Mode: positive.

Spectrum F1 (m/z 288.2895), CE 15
> 33 %: 288.289 [C17H38NO2+ (precursor)]. 8–33 %: 106.087 [C4H12NO2+]. ≤ 8 %: 107.058 117.071 119.088 155.086 165.046 205.016 270.278 271.278.
ID: Composition C17H38NO2+; not identified further. Retention time: 82 s.
Structure candidates for C17H34O2 [M+NH4]+, most likely first: 12% Methyl hexadecanoate, CCCCCCCCCCCCCCCC(=O)OC; 7% FA 17:0, CCCCCCCCCCCCCCCCC(=O)O; 81% other

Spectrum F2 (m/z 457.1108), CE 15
> 33 %: 172.088 [C10H10N3+] 198.066 243.087 359.135 [C17H19N4O5+ (loss of H3PO4)] 439.101 [C17H20N4O8P+ (loss of H2O)]. 8–33 %: 244.089 341.122 360.137 366.410 396.097 [C16H19N3O7P+ (loss of CH3NO2)].
ID: C17H22N4O9P+; most likely C17H21N4O9P as [M+H]+. No structure assigned. Class: Pteridines and derivatives. Retention time: 642 s.
Structure candidates for C17H21N4O9P [M+H]+, most likely first: 29% flavin mononucleotide, Cc1cc2nc3c(O)nc(=O)nc-3n(CC(O)C(O)C(O)COP(=O)(O)O)c2cc1C; 6% Cc1cc2nc3c(=O)[nH]c(=O)nc-3n(CC(O)C(O)C(CO)OP(=O)(O)O)c2cc1C; 6% Cc1ccc2c(nc3c(=O)[nH]c(=O)nc-3n2CC(O)C(O)C(O)COP(=O)(O)O)c1C; 6% Cc1cc2nc3c(=O)[nH]c(=O)nc-3n(CC(O)C(OP(=O)(O)O)C(O)CO)c2cc1C; 5% Cc1cc2nc3c(=O)n(P(=O)(O)O)c(=O)nc-3n(CC(O)C(O)C(O)CO)c2cc1C; 48% other

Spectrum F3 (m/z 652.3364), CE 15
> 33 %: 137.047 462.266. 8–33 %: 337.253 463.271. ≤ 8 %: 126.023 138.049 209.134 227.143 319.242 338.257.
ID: Unassigned. Retention time: 271 s.

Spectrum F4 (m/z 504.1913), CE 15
> 33 %: 127.039 [C6H7O3+] 136.062 [C5H6N5+] 144.066 [C6H10NO3+] 162.077 [C6H12NO4+] 204.088 [C9H10N5O+] 288.109 306.116. 8–33 %: 222.098 240.089 324.129 [C14H16F2N5O2+].
ID: Ion C21H24F2N9O4+; neutral C21H23F2N9O4, RDBE 14; structure open. Retention time: 803 s.

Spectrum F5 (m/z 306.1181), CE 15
> 33 %: 108.045 [C6H6NO+] 110.061 [C6H8NO+] 126.055 [C6H8NO2+] 130.051 [C5H8NO3+] 138.055 [C7H8NO2+] 156.066 [C7H10NO3+] 174.076 [C7H12NO4+] 240.087 [C11H14NO5+ (loss of CH6O3)] 288.107 [C12H18NO7+ (loss of H2O)]. 8–33 %: 208.063.
ID: Composition C12H20NO8+; not identified further. Retention time: 714 s.

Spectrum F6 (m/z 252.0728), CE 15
> 33 %: 135.067 [C6H7N4+] 136.062 [C5H6N5+] 162.078 [C7H8N5+ (loss of C2H2O4)]. 8–33 %: 119.036 [C5H3N4+] 121.051 [C5H5N4+] 148.062 [C6H6N5+] 160.063 [C7H6N5+ (loss of C2H4O4)] 164.095 188.059 192.052 [C7H6N5O2+ (loss of C2H4O2)].
ID: Composition C9H10N5O4+; not identified further. Retention time: 734 s.

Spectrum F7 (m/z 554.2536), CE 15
> 33 %: 411.229 429.239 500.221 [C27H27FN7O2+ (loss of 3 H2O)] 518.232 [C27H29FN7O3+ (loss of 2 H2O)] 536.242 [C27H31FN7O4+ (loss of H2O)] 554.253 [C27H33FN7O5+ (precursor)]. 8–33 %: 430.243 501.224 519.236 537.246.
ID: C27H33FN7O5+ fits the precursor and fragments; [M+H]+ of C27H32FN7O5. Structure not assigned. Retention time: 171 s.

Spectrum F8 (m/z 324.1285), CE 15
> 33 %: 110.061 [C6H8NO+] 112.051 126.056 [C6H8NO2+] 138.056 [C7H8NO2+] 144.066 [C6H10NO3+] 156.066 [C7H10NO3+] 210.076 [C10H12NO4+] 228.087 [C10H14NO5+ (loss of C2H8O4)] 240.087 [C11H14NO5+ (loss of CH8O4)] 288.108 [C12H18NO7+ (loss of 2 H2O)].
ID: Composition C12H22NO9+; not identified further. Retention time: 713 s.

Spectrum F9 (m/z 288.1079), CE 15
> 33 %: 126.056 [C6H8NO2+]. 8–33 %: 108.044 [C6H6NO+] 112.040 [C5H6NO2+] 114.056 [C5H8NO2+] 122.061 [C7H8NO+] 127.061 130.050 [C5H8NO3+] 134.062 138.055 [C7H8NO2+]. ≤ 8 %: 270.097 [C12H16NO6+ (loss of H2O)].
ID: Composition C12H18NO7+; not identified further. Retention time: 719 s.

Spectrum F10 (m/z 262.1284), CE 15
> 33 %: 112.040 [C5H6NO2+] 216.124 [C10H18NO4+ (loss of CH2O2)]. 8–33 %: 114.092 [C6H12NO+] 150.092 [C9H12NO+] 154.088 [C8H12NO2+] 156.102 [C8H14NO2+] 198.111 198.115 217.124 244.118 [C11H18NO5+ (loss of H2O)].
ID: Composition C11H20NO6+; not identified further. Retention time: 528 s.
Structure candidates for C11H21NO7 [M+H-H2O]+, most likely first: 14% CC(C)C(NCC(=O)C(O)C(O)C(O)CO)C(=O)O; 8% N-(1-deoxy-fructopyranos-1-yl)-valine betaine, CC(C)C(NCC1(O)OCC(O)C(O)C1O)C(=O)O; 7% N-(1-Deoxy-1-fructosyl)valine, CC(C)C(NCC1(O)OC(CO)C(O)C1O)C(=O)O; 71% other

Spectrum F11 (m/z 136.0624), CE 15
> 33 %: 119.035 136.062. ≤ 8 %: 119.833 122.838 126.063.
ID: No confident match or formula. Retention time: 242 s.

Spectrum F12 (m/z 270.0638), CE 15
> 33 %: 112.040 [C5H6NO2+] 120.011 [C3H6NO2S+] 138.023 [C3H8NO3S+] 204.034 [C7H10NO4S+ (loss of CH6O3)]. 8–33 %: 126.023 [C2H8NO3S+] 139.029 140.019 [C2H6NO6+] 164.036 168.033 [C4H10NO4S+] 252.051.
ID: Composition C8H16NO7S+; not identified further. Retention time: 565 s.
Structure candidates for C8H17NO8S [M+H-H2O]+, most likely first: 35% O=C(CNCCS(=O)(=O)O)C(O)C(O)C(O)CO; 65% other

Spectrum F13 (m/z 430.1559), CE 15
> 33 %: 136.062 [C5H6N5+]. ≤ 8 %: 164.073 268.098 268.104 430.151.
ID: C16H24N5O9+; most likely C16H23N5O9 as [M+H]+. No structure assigned. Retention time: 503 s.
Structure candidates for C16H23N5O9 [M+H]+, most likely first: 22% Nc1ncnc2c1ncn2C1OC(CO)C(OC2OC(CO)C(O)C(O)C2O)C1O; 13% Nc1ncnc2c1ncn2C1OC(COC2OC(CO)C(O)C(O)C2O)C(O)C1O (in silico); 65% other

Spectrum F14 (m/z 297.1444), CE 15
> 33 %: 192.102 [C11H14NO2+]. 8–33 %: 126.056 [C6H8NO2+] 164.071 [C9H10NO2+] 193.106 194.117 [C11H16NO2+] 210.113 [C11H16NO3+ (loss of C3H5NO2)] 297.144 [C14H21N2O5+ (precursor)]. ≤ 8 %: 138.055 [C7H8NO2+] 152.071 [C8H10NO2+] 255.135 [C12H19N2O4+ (loss of C2H2O)].
ID: Best ion formula, uncertain: C14H21N2O5+. Retention time: 544 s.
Structure candidates for C14H20N2O5 [M+H]+, most likely first: 9% CC(=O)NC(CCCCn1cc(O)c(=O)cc1C)C(=O)O (in silico); 4% CC(=O)NC(CCCCn1ccc(=O)c(O)c1C)C(=O)O (in silico); 87% other

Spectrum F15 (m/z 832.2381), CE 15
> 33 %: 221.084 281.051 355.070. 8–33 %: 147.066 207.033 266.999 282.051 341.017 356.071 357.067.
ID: Unassigned. Retention time: 925 s.

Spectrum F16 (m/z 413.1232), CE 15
> 33 %: 136.062 [C5H6N5+]. 8–33 %: 163.969. ≤ 8 %: 119.036 [C5H3N4+] 130.050 [C5H8NO3+] 137.065 162.022 [C5H8NO3S+] 288.983.
ID: C15H21N6O6S+; most likely C15H20N6O6S as [M+H]+. No structure assigned. Class: 5'-deoxyribonucleosides. Retention time: 519 s.
Structure candidates for C15H20N6O6S [M+H]+, most likely first: 22% CC(=O)NC(CSCC1OC(n2cnc3c(N)ncnc32)C(O)C1O)C(=O)O (in silico); 78% other

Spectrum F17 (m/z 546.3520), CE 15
> 33 %: 184.074 [C5H15NO4P+]. 8–33 %: 104.107 [C5H14NO+] 125.000 [C2H6O4P+] 185.076 546.346 546.358 [C28H53NO7P+ (precursor)]. ≤ 8 %: 185.098 186.078 502.309 528.341.
ID: C28H53NO7P+; most likely C28H52NO7P as [M+H]+. No structure assigned. Retention time: 116 s.

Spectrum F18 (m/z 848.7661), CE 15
> 33 %: 551.502 577.518 [C37H69O4+]. 8–33 %: 549.490 [C35H65O4+] 552.508 575.499 576.501 578.523. ≤ 8 %: 550.485 [C34H64NO4+] 565.512 591.530.
ID: Lipid: TG 50:2 (C53H98O6, [M+NH4]+). Sum composition; the individual chains are not resolved. Retention time: 960 s.

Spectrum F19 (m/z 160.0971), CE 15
> 33 %: 100.076 [C5H10NO+ (loss of C2H4O2)] 160.098 [C7H14NO3+ (precursor)]. 8–33 %: 114.091 [C6H12NO+ (loss of CH2O2)]. ≤ 8 %: 101.079.
ID: C7H14NO3+; most likely C7H13NO3 as [M+H]+. No structure assigned. Retention time: 550 s.

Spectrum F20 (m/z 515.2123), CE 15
> 33 %: 104.108 [C5H14NO+] 258.110 [C8H21NO6P+]. 8–33 %: 125.000 [C2H6O4P+] 184.074 [C5H15NO4P+]. ≤ 8 %: 105.111 166.063 259.114.
ID: Composition C16H41N2O12P2+; not identified further. Class: Glycerophospholipids. Retention time: 653 s.

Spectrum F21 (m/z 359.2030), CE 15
> 33 %: 158.093 [C6H12N3O2+] 175.120 [C6H15N4O2+] 359.204 [C14H27N6O5+ (precursor)]. 8–33 %: 112.088 [C5H10N3+] 114.067 [C4H8N3O+] 115.087 [C5H11N2O+] 116.071 [C5H10NO2+] 130.097 [C5H12N3O+] 167.082 [C8H11N2O2+] 229.130 [C9H17N4O3+].
ID: C14H27N6O5+; most likely C14H26N6O5 as [M+H]+. No structure assigned. Retention time: 624 s.

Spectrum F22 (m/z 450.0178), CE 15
> 33 %: 136.062 [C5H6N5+ protonated adenine] 200.933 250.094. 8–33 %: 120.967 216.988 [C5H7NaO6P+] 296.953. ≤ 8 %: 198.978.
ID: Level 2: Adenosine 5'-diphosphate | C10H15N5O10P2 | [M+Na]+ | Nc1ncnc2c1ncn2C1OC(COP(=O)(O)OP(=O)(O)O)C(O)C1O No standard was run, so an isomer is possible. Retention time: 704 s.

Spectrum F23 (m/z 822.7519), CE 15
> 33 %: 549.487 [C35H65O4+] 551.502. 8–33 %: 523.468 537.487 [C34H65O4+] 550.494 552.505 564.509 565.520 [C36H69O4+]. ≤ 8 %: 577.511 579.537 [C37H71O4+].
ID: Level 3: TG 48:1 | C51H96O6 | [M+NH4]+. Sum composition; the individual chains are not resolved. Retention time: 957 s.

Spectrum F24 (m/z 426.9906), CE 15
> 33 %: 200.932 249.049 347.025 [C9H13N2NaO9P+ (loss of HPO3)]. 8–33 %: 120.045 120.967 136.061 216.988 [C5H7NaO6P+] 234.998 282.097 329.015 [C9H11N2NaO8P+ (loss of H3PO4)].
ID: Formula C9H14N2O12P2, ion [M+Na]+. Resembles Uridine 5'-diphosphate (O=c1nc(O)ccn1C1OC(COP(=O)(O)OP(=O)(O)O)C(O)C1O) but not peak for peak; possibly an isomer. Retention time: 679 s.

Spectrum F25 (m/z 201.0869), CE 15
> 33 %: 107.061 [C6H7N2+ (loss of C2H6O4)] 111.056 [C5H7N2O+ (loss of C3H6O3)] 121.040 [C6H5N2O+ (loss of C2H8O3)] 122.047 [C6H6N2O+•] 123.056 [C6H7N2O+ (loss of C2H6O3)] 153.067 [C7H9N2O2+ (loss of CH4O2)] 158.130 165.066 [C8H9N2O2+ (loss of 2 H2O)] 172.074 201.086 [C8H13N2O4+ (precursor)].
ID: C8H13N2O4+; most likely C8H12N2O4 as [M+H]+. No structure assigned. Retention time: 526 s.
Structure candidates for C8H12N2O4 [M+H]+, most likely first: 9% mannoimidazole, OCC1C(O)C(O)C(O)c2nccn21; 6% 1-[5-(1,2-dihydroxyethyl)pyrazin-2-yl]ethane-1,2-diol, OCC(O)c1cnc(C(O)CO)cn1; 4% OCc1cnc2n1CC(O)C(O)C2O; 81% other

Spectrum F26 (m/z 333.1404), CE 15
> 33 %: 115.087 [C5H11N2O+] 116.071 [C5H10NO2+] 157.097 [C7H13N2O2+] 158.081 [C7H12NO3+] 159.078 [C6H11N2O3+] 333.140 [C12H21N4O7+ (precursor)]. 8–33 %: 113.071 [C5H9N2O+] 114.056 [C5H8NO2+] 164.082 [C8H10N3O+] 184.967.
ID: C12H21N4O7+; most likely C12H20N4O7 as [M+H]+. No structure assigned. Retention time: 657 s.
Structure candidates for C12H20N4O7 [M+H]+, most likely first: 22% CC(=O)NC(CCCNC(=N)NC(CC(=O)O)C(=O)O)C(=O)O (in silico); 78% other

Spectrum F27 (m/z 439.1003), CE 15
> 33 %: 198.065 [C4H13N3O4P+] 243.088 341.124 [C17H17N4O4+ (loss of H3PO4)] 359.135 [C17H19N4O5+ (loss of HPO3)] 421.089 439.101 [C17H20N4O8P+ (precursor)]. 8–33 %: 172.088 [C10H10N3+] 184.088 [C11H10N3+] 224.118 [C14H14N3+] 396.091.
ID: C17H20N4O8P+; most likely C17H19N4O8P as [M+H]+. No structure assigned. Retention time: 614 s.

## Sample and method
Instrument: Waters SYNAPT G2-S
